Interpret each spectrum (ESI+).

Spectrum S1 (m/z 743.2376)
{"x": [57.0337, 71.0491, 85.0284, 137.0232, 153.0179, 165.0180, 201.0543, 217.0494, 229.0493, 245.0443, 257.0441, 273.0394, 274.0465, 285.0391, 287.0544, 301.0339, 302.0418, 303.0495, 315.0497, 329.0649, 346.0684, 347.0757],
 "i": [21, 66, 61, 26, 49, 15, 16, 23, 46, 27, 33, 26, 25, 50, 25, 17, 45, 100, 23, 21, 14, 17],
 "ion": ["C3H5O+", "C4H7O+", "C4H5O2+", "C7H5O3+", "C7H5O4+", "C8H5O4+", "C12H9O3+", "C12H9O4+", "C13H9O4+", "C13H9O5+", "C14H9O5+", "C14H9O6+", "C14H10O6+•", "C15H9O6+", "C15H11O6+", "C15H9O7+", "C15H10O7+•", "C15H11O7+", "C16H11O7+", "C17H13O7+", "C17H14O8+•", "C17H15O8+"]}
Call: Troxerutin, CC1OC(OCC2OC(Oc3c(-c4ccc(OCCO)c(OCCO)c4)oc4cc(OCCO)cc(O)c4c3=O)C(O)C(O)C2O)C(O)C(O)C1O or a close isomer (C33H42O19, [M+H]+). (p = 1.00).
Candidates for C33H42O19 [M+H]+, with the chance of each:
- Troxerutin, CC1OC(OCC2OC(Oc3c(-c4ccc(OCCO)c(OCCO)c4)oc4cc(OCCO)cc(O)c4c3=O)C(O)C(O)C2O)C(O)C(O)C1O (0.16)
- CC1OC(OCC2OC(Oc3c(-c4ccc(OCCO)c(OCCO)c4)oc4cc(O)cc(OCCO)c4c3=O)C(O)C(O)C2O)C(O)C(O)C1O (0.05)
- CC1OC(OCC2OC(Oc3c(-c4ccc(OCCO)c(O)c4)oc4cc(OCCO)cc(OCCO)c4c3=O)C(O)C(O)C2O)C(O)C(O)C1O (0.04)
- other (0.75)

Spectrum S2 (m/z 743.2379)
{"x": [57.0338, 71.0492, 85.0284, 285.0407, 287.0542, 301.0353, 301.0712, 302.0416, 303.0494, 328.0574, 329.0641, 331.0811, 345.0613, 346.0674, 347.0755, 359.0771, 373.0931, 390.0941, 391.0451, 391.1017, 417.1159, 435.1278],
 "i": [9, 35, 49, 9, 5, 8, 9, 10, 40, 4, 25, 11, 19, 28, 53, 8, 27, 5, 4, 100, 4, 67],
 "ion": ["C3H5O+", "C4H7O+", "C4H5O2+", "", "C15H11O6+", "", "C16H13O6+", "", "C15H11O7+", "", "", "C17H15O7+", "C17H13O8+", "C17H14O8+•", "C17H15O8+", "C18H15O8+", "", "", "C21H11O8+", "C19H19O9+", "", "C21H23O10+"]}
Call: Troxerutin, CC1OC(OCC2OC(Oc3c(-c4ccc(OCCO)c(OCCO)c4)oc4cc(OCCO)cc(O)c4c3=O)C(O)C(O)C2O)C(O)C(O)C1O or a close isomer (C33H42O19, [M+H]+). Class: Flavonoids. (p = 1.00).
Candidates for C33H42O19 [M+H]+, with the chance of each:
- Troxerutin, CC1OC(OCC2OC(Oc3c(-c4ccc(OCCO)c(OCCO)c4)oc4cc(OCCO)cc(O)c4c3=O)C(O)C(O)C2O)C(O)C(O)C1O (0.43)
- CC1OC(OCC2OC(Oc3c(-c4ccc(OCCO)c(O)c4)oc4cc(OCCO)cc(OCCO)c4c3=O)C(O)C(O)C2O)C(O)C(O)C1O (0.25)
- CC1OC(OCC2OC(Oc3c(-c4ccc(OCCO)c(OCCO)c4)oc4cc(O)cc(OCCO)c4c3=O)C(O)C(O)C2O)C(O)C(O)C1O (0.14)
- CC1OC(OCC2OC(Oc3c(-c4ccc(O)c(OCCO)c4)oc4cc(OCCO)cc(OCCO)c4c3=O)C(O)C(O)C2O)C(O)C(O)C1O (0.10)
- CC1OC(OC2C(CO)OC(Oc3c(-c4ccc(OCCO)c(OCCO)c4)oc4cc(OCCO)cc(O)c4c3=O)C(O)C2O)C(O)C(O)C1O (0.04)
- other (0.04)

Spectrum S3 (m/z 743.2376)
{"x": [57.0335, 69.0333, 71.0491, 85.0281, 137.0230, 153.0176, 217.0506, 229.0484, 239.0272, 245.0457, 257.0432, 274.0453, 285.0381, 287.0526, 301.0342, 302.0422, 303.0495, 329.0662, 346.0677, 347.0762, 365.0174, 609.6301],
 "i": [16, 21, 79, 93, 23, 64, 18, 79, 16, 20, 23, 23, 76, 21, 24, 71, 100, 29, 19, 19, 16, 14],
 "ion": ["C3H5O+", "C4H5O+", "C4H7O+", "C4H5O2+", "C7H5O3+", "C7H5O4+", "", "", "", "", "", "", "", "", "C15H9O7+", "C15H10O7+•", "C15H11O7+", "C17H13O7+", "C17H14O8+•", "C17H15O8+", "", ""]}
Call: Troxerutin, CC1OC(OCC2OC(Oc3c(-c4ccc(OCCO)c(OCCO)c4)oc4cc(OCCO)cc(O)c4c3=O)C(O)C(O)C2O)C(O)C(O)C1O or a close isomer (C33H42O19, [M+H]+). (p = 0.98).
Candidates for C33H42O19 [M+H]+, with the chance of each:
- Troxerutin, CC1OC(OCC2OC(Oc3c(-c4ccc(OCCO)c(OCCO)c4)oc4cc(OCCO)cc(O)c4c3=O)C(O)C(O)C2O)C(O)C(O)C1O (0.16)
- CC1OC(OCC2OC(Oc3c(-c4ccc(OCCO)c(OCCO)c4)oc4cc(O)cc(OCCO)c4c3=O)C(O)C(O)C2O)C(O)C(O)C1O (0.05)
- CC1OC(OCC2OC(Oc3c(-c4ccc(OCCO)c(O)c4)oc4cc(OCCO)cc(OCCO)c4c3=O)C(O)C(O)C2O)C(O)C(O)C1O (0.04)
- other (0.75)

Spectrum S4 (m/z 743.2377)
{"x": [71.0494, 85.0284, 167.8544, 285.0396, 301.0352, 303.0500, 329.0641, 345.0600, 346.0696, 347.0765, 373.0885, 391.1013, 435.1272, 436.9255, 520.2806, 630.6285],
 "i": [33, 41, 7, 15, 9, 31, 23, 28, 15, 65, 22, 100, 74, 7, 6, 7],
 "ion": ["C4H7O+", "C4H5O2+", "", "C15H9O6+", "C15H9O7+", "C15H11O7+", "", "C17H13O8+", "", "C17H15O8+", "", "C19H19O9+", "", "", "", ""]}
Call: Troxerutin, CC1OC(OCC2OC(Oc3c(-c4ccc(OCCO)c(OCCO)c4)oc4cc(OCCO)cc(O)c4c3=O)C(O)C(O)C2O)C(O)C(O)C1O or a close isomer (C33H42O19, [M+H]+). Class: Flavonoids. (p = 0.99).
Candidates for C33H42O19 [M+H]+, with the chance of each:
- Troxerutin, CC1OC(OCC2OC(Oc3c(-c4ccc(OCCO)c(OCCO)c4)oc4cc(OCCO)cc(O)c4c3=O)C(O)C(O)C2O)C(O)C(O)C1O (0.43)
- CC1OC(OCC2OC(Oc3c(-c4ccc(OCCO)c(O)c4)oc4cc(OCCO)cc(OCCO)c4c3=O)C(O)C(O)C2O)C(O)C(O)C1O (0.25)
- CC1OC(OCC2OC(Oc3c(-c4ccc(OCCO)c(OCCO)c4)oc4cc(O)cc(OCCO)c4c3=O)C(O)C(O)C2O)C(O)C(O)C1O (0.14)
- CC1OC(OCC2OC(Oc3c(-c4ccc(O)c(OCCO)c4)oc4cc(OCCO)cc(OCCO)c4c3=O)C(O)C(O)C2O)C(O)C(O)C1O (0.10)
- CC1OC(OC2C(CO)OC(Oc3c(-c4ccc(OCCO)c(OCCO)c4)oc4cc(OCCO)cc(O)c4c3=O)C(O)C2O)C(O)C(O)C1O (0.04)
- other (0.04)

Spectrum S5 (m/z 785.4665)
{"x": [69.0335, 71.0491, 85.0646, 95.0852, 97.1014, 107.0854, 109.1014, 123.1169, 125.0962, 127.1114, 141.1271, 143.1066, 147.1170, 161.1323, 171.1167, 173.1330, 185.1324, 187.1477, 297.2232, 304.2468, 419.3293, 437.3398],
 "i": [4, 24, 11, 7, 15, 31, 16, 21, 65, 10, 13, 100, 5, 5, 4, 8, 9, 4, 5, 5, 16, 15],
 "ion": ["C4H5O+", "C4H7O+", "C5H9O+", "C7H11+", "C7H13+", "C8H11+", "C8H13+", "C9H15+", "C8H13O+", "C8H15O+", "C9H17O+", "C8H15O2+", "C11H15+", "C12H17+", "C13H15+", "C13H17+", "C14H17+", "C14H19+", "", "", "", ""]}
Call: Likely formula C41H68O14 ([M+H]+, ion C41H69O14+). (p = 1.00).

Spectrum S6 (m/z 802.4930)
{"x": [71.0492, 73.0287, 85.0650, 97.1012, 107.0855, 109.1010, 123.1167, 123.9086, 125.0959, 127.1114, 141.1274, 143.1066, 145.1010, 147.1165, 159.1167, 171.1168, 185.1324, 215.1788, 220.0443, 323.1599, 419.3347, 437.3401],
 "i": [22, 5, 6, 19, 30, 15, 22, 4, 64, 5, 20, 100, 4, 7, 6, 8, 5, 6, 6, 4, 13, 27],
 "ion": ["C4H7O+", "C3H5O2+", "C5H9O+", "C7H13+", "C8H11+", "C8H13+", "C9H15+", "", "C8H13O+", "C8H15O+", "C9H17O+", "C8H15O2+", "", "C11H15+", "C12H15+", "C13H15+", "C14H17+", "C16H23+", "C7H10NO7+", "", "", "C30H45O2+"]}
Call: Astragaloside IV, CC(C)(O)C1CCC(C)(C2C(O)CC3(C)C4CC(OC5OC(CO)C(O)C(O)C5O)C5C(C)(C)C(OC6OCC(O)C(O)C6O)CCC56CC46CCC23C)O1 or a close isomer (C41H68O14, [M+NH4]+). Class: Steroids and steroid derivatives. (p = 1.00).
Candidates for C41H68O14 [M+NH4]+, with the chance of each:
- Astragaloside IV, CC(C)(O)C1CCC(C)(C2C(O)CC3(C)C4CC(OC5OC(CO)C(O)C(O)C5O)C5C(C)(C)C(OC6OCC(O)C(O)C6O)CCC56CC46CCC23C)O1 (0.30)
- CC(C)(O)C1CCC(C)(C2C(O)CC3(C)C4CC(O)C5C(C)(C)C(OC6OC(CO)C(O)C(O)C6OC6OCC(O)C(O)C6O)CCC56CC46CCC23C)O1 (0.21)
- Astragaloside III, CC(C)(O)C1CCC(C)(C2C(O)CC3(C)C4CC(O)C5C(C)(C)C(OC6OCC(O)C(O)C6OC6OC(CO)C(O)C(O)C6O)CCC56CC46CCC23C)O1 (0.05)
- other (0.44)

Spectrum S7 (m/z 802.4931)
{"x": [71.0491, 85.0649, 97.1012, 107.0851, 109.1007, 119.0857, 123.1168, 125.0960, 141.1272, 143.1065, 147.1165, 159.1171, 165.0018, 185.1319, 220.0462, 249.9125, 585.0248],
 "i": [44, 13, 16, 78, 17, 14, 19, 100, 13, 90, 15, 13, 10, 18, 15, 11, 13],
 "ion": ["C4H7O+", "C5H9O+", "C7H13+", "C8H11+", "C8H13+", "C9H11+", "C9H15+", "C8H13O+", "C9H17O+", "C8H15O2+", "C11H15+", "C12H15+", "", "C14H17+", "C7H10NO7+", "", ""]}
Call: Astragaloside IV, CC(C)(O)C1CCC(C)(C2C(O)CC3(C)C4CC(OC5OC(CO)C(O)C(O)C5O)C5C(C)(C)C(OC6OCC(O)C(O)C6O)CCC56CC46CCC23C)O1 or a close isomer (C41H68O14, [M+NH4]+). Class: Steroids and steroid derivatives. (p = 0.98).
Candidates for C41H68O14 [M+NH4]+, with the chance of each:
- Astragaloside IV, CC(C)(O)C1CCC(C)(C2C(O)CC3(C)C4CC(OC5OC(CO)C(O)C(O)C5O)C5C(C)(C)C(OC6OCC(O)C(O)C6O)CCC56CC46CCC23C)O1 (0.29)
- CC(C)(O)C1CCC(C)(C2C(O)CC3(C)C4CC(O)C5C(C)(C)C(OC6OC(CO)C(O)C(O)C6OC6OCC(O)C(O)C6O)CCC56CC46CCC23C)O1 (0.21)
- Astragaloside III, CC(C)(O)C1CCC(C)(C2C(O)CC3(C)C4CC(O)C5C(C)(C)C(OC6OCC(O)C(O)C6OC6OC(CO)C(O)C(O)C6O)CCC56CC46CCC23C)O1 (0.05)
- other (0.45)

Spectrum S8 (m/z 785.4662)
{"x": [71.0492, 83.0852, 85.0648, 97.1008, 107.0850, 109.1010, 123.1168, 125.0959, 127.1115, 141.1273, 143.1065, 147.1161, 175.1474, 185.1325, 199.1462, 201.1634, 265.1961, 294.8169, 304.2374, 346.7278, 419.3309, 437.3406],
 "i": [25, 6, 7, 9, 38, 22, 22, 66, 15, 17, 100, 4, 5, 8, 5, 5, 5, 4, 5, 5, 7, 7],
 "ion": ["C4H7O+", "C6H11+", "C5H9O+", "C7H13+", "C8H11+", "C8H13+", "C9H15+", "C8H13O+", "C8H15O+", "C9H17O+", "C8H15O2+", "C11H15+", "C13H19+", "C14H17+", "", "C15H21+", "", "", "", "", "C30H43O+", "C30H45O2+"]}
Call: Likely formula C41H68O14 ([M+H]+, ion C41H69O14+). (p = 0.99).

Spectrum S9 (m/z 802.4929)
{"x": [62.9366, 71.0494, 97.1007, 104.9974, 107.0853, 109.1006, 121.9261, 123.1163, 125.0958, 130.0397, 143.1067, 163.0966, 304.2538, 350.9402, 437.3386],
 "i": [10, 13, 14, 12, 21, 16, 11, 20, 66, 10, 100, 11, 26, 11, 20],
 "ion": ["", "C4H7O+", "C7H13+", "", "C8H11+", "C8H13+", "", "C9H15+", "C8H13O+", "", "C8H15O2+", "C7H15O4+", "", "", ""]}
Call: Astragaloside IV, CC(C)(O)C1CCC(C)(C2C(O)CC3(C)C4CC(OC5OC(CO)C(O)C(O)C5O)C5C(C)(C)C(OC6OCC(O)C(O)C6O)CCC56CC46CCC23C)O1 or a close isomer (C41H68O14, [M+NH4]+). Class: Steroids and steroid derivatives. (p = 0.95).
Candidates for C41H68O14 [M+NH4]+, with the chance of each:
- Astragaloside IV, CC(C)(O)C1CCC(C)(C2C(O)CC3(C)C4CC(OC5OC(CO)C(O)C(O)C5O)C5C(C)(C)C(OC6OCC(O)C(O)C6O)CCC56CC46CCC23C)O1 (0.29)
- CC(C)(O)C1CCC(C)(C2C(O)CC3(C)C4CC(O)C5C(C)(C)C(OC6OC(CO)C(O)C(O)C6OC6OCC(O)C(O)C6O)CCC56CC46CCC23C)O1 (0.21)
- Astragaloside III, CC(C)(O)C1CCC(C)(C2C(O)CC3(C)C4CC(O)C5C(C)(C)C(OC6OCC(O)C(O)C6OC6OC(CO)C(O)C(O)C6O)CCC56CC46CCC23C)O1 (0.05)
- other (0.45)

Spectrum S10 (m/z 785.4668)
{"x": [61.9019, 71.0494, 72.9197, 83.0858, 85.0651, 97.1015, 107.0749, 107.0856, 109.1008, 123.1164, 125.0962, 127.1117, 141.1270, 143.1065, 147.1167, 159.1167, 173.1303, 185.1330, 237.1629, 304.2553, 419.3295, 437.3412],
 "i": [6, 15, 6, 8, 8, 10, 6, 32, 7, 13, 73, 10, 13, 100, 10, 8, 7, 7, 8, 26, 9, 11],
 "ion": ["", "C4H7O+", "", "C6H11+", "C5H9O+", "C7H13+", "", "C8H11+", "C8H13+", "C9H15+", "C8H13O+", "C8H15O+", "C9H17O+", "C8H15O2+", "C11H15+", "C12H15+", "", "C14H17+", "C18H21+", "", "", "C30H45O2+"]}
Call: Likely formula C41H68O14 ([M+H]+, ion C41H69O14+). (p = 0.98).

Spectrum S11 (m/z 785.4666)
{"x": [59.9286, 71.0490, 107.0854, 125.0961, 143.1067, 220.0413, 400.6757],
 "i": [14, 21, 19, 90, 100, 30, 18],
 "ion": ["", "C4H7O+", "C8H11+", "C8H13O+", "C8H15O2+", "", ""]}
Call: Astragaloside IV, CC(C)(O)C1CCC(C)(C2C(O)CC3(C)C4CC(OC5OC(CO)C(O)C(O)C5O)C5C(C)(C)C(OC6OCC(O)C(O)C6O)CCC56CC46CCC23C)O1 or a close isomer (C41H68O14, [M+H]+). Class: Steroids and steroid derivatives. (p = 0.92).
Candidates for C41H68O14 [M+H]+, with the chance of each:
- Astragaloside IV, CC(C)(O)C1CCC(C)(C2C(O)CC3(C)C4CC(OC5OC(CO)C(O)C(O)C5O)C5C(C)(C)C(OC6OCC(O)C(O)C6O)CCC56CC46CCC23C)O1 (0.26)
- CC(C)(O)C1CCC(C)(C2C(O)CC3(C)C4CC(O)C5C(C)(C)C(OC6OC(CO)C(O)C(O)C6OC6OCC(O)C(O)C6O)CCC56CC46CCC23C)O1 (0.14)
- Astragaloside III, CC(C)(O)C1CCC(C)(C2C(O)CC3(C)C4CC(O)C5C(C)(C)C(OC6OCC(O)C(O)C6OC6OC(CO)C(O)C(O)C6O)CCC56CC46CCC23C)O1 (0.09)
- Isoastragaloside IV, CC(C)(OC1OC(CO)C(O)C(O)C1O)C1CCC(C)(C2C(O)CC3(C)C4CC(O)C5C(C)(C)C(OC6OCC(O)C(O)C6O)CCC56CC46CCC23C)O1 (0.05)
- other (0.46)

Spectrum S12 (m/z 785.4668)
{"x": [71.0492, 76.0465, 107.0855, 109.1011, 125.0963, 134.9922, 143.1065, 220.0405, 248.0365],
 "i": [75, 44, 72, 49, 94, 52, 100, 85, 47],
 "ion": ["C4H7O+", "", "C8H11+", "C8H13+", "C8H13O+", "C3H3O6+", "C8H15O2+", "", ""]}
Call: Astragaloside IV, CC(C)(O)C1CCC(C)(C2C(O)CC3(C)C4CC(OC5OC(CO)C(O)C(O)C5O)C5C(C)(C)C(OC6OCC(O)C(O)C6O)CCC56CC46CCC23C)O1 or a close isomer (C41H68O14, [M+H]+). Class: Steroids and steroid derivatives. (p = 0.91).
Candidates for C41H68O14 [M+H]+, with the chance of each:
- Astragaloside IV, CC(C)(O)C1CCC(C)(C2C(O)CC3(C)C4CC(OC5OC(CO)C(O)C(O)C5O)C5C(C)(C)C(OC6OCC(O)C(O)C6O)CCC56CC46CCC23C)O1 (0.25)
- CC(C)(O)C1CCC(C)(C2C(O)CC3(C)C4CC(O)C5C(C)(C)C(OC6OC(CO)C(O)C(O)C6OC6OCC(O)C(O)C6O)CCC56CC46CCC23C)O1 (0.14)
- Astragaloside III, CC(C)(O)C1CCC(C)(C2C(O)CC3(C)C4CC(O)C5C(C)(C)C(OC6OCC(O)C(O)C6OC6OC(CO)C(O)C(O)C6O)CCC56CC46CCC23C)O1 (0.09)
- Isoastragaloside IV, CC(C)(OC1OC(CO)C(O)C(O)C1O)C1CCC(C)(C2C(O)CC3(C)C4CC(O)C5C(C)(C)C(OC6OCC(O)C(O)C6O)CCC56CC46CCC23C)O1 (0.05)
- other (0.47)

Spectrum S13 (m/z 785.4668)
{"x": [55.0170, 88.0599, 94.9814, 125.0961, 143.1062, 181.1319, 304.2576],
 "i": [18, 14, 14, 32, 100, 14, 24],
 "ion": ["C3H3O+", "", "", "C8H13O+", "C8H15O2+", "", ""]}
Call: The ion is C41H69O14+. Class: Steroids and steroid derivatives. (p = 0.91).
